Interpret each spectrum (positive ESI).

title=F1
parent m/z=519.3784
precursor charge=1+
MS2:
[93.070,19] [C7H9+],
[107.086,14] [C8H11+],
[119.085,18] [C9H11+],
[121.101,19] [C9H13+],
[133.101,20] [C10H13+],
[246.221,72] [C17H28N+],
[264.232,125] [C17H30NO+],
[442.331,75] [C28H44NO3+ (loss of C2H7NO2)],
[501.366,115] [C30H49N2O4+ (loss of H2O)],
[519.378,1000] [precursor]
END
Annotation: Composition C30H51N2O5+; not identified further. Retention 6.9 min.

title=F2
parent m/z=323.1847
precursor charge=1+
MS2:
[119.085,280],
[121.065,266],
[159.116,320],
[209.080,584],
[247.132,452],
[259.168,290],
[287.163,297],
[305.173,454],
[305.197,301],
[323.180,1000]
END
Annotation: Not annotated. Retention 7.0 min.

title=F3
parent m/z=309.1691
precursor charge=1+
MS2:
[85.065,850] [C5H9O+],
[107.085,472] [C8H11+],
[109.101,636] [C8H13+],
[145.101,441] [C11H13+],
[231.138,444] [C15H19O2+ (loss of C2H6O3)],
[245.153,690] [C16H21O2+ (loss of CH2O2 + H2O)],
[273.148,538] [C17H21O3+ (loss of 2 H2O)],
[291.158,1000] [C17H23O4+ (loss of H2O)],
[291.195,526],
[309.168,905] [precursor]
END
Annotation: Composition C17H25O5+; not identified further. Retention 6.7 min.

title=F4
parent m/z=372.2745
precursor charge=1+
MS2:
[85.028,67] [C4H5O2+],
[152.143,862] [C10H18N+],
[224.201,680] [C14H26NO+],
[290.211,93] [C18H28NO2+ (loss of C2H10O3)],
[308.221,129] [C18H30NO3+ (loss of C2H8O2)],
[322.237,132] [C19H32NO3+ (loss of CH6O2)],
[337.163,71],
[340.248,261] [C19H34NO4+ (loss of CH4O)],
[354.264,228] [C20H36NO4+ (loss of H2O)],
[372.276,1000] [precursor]
END
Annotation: Ion C20H38NO5+, likely [M+H]+ of C20H37NO5; structure open. Retention 6.9 min.

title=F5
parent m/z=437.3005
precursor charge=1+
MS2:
[95.049,23] [C6H7O+],
[105.070,23] [C8H9+],
[119.086,24] [C9H11+],
[248.200,25] [C16H26NO+],
[369.252,119] [C23H33N2O2+ (loss of CH8O3)],
[387.264,322] [C23H35N2O3+ (loss of CH6O2)],
[401.279,110] [C24H37N2O3+ (loss of 2 H2O)],
[405.274,309] [C23H37N2O4+ (loss of CH4O)],
[419.289,129] [C24H39N2O4+ (loss of H2O)],
[437.300,1000] [precursor]
END
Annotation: Ion C24H41N2O5+, likely [M+H]+ of C24H40N2O5; structure open. Retention 7.0 min.

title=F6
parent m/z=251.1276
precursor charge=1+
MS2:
[83.049,464] [C5H7O+],
[145.101,212] [C11H13+],
[159.117,427] [C12H15+ (loss of C2H4O4)],
[177.127,625] [C12H17O+ (loss of C2H2O3)],
[187.112,286] [C13H15O+ (loss of CH2O2 + H2O)],
[191.106,249] [C12H15O2+ (loss of C2H4O2)],
[205.122,1000] [C13H17O2+ (loss of CH2O2)],
[233.117,288] [C14H17O3+ (loss of H2O)],
[233.153,264],
[251.127,896] [precursor]
END
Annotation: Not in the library, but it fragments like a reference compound (CC(C(=O)O)=C1CCC2(C)CCC(=O)C(C)C2C1=O) offset by -14.0157 = -CH2. That gives C14H18O4 ([M+H]+). Treat the relationship as a lead only. Retention 6.8 min.

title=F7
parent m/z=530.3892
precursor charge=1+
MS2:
[89.060,247] [C4H9O2+],
[101.060,230] [C5H9O2+],
[103.075,1000] [C5H11O2+],
[115.075,158] [C6H11O2+],
[117.091,452] [C6H13O2+],
[147.101,188] [C7H15O3+],
[161.117,405] [C8H17O3+],
[175.133,142] [C9H19O3+],
[205.143,97] [C10H21O4+],
[219.159,184] [C11H23O4+]
END
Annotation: Ion C25H56NO10+, likely [M+NH4]+ of C25H52O10; structure open. Likely class: Organooxygen compounds. Retention 7.1 min.

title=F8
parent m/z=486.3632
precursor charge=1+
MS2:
[101.060,158] [C5H9O2+],
[103.075,958] [C5H11O2+],
[115.075,183] [C6H11O2+],
[117.091,1000] [C6H13O2+],
[161.117,442] [C8H17O3+],
[175.133,356] [C9H19O3+],
[219.159,243] [C11H23O4+],
[233.175,99] [C12H25O4+],
[447.346,70],
[469.336,126] [C23H49O9+ (loss of NH3)]
END
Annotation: Ion C23H52NO9+, likely [M+NH4]+ of C23H48O9; structure open. Retention 7.0 min.
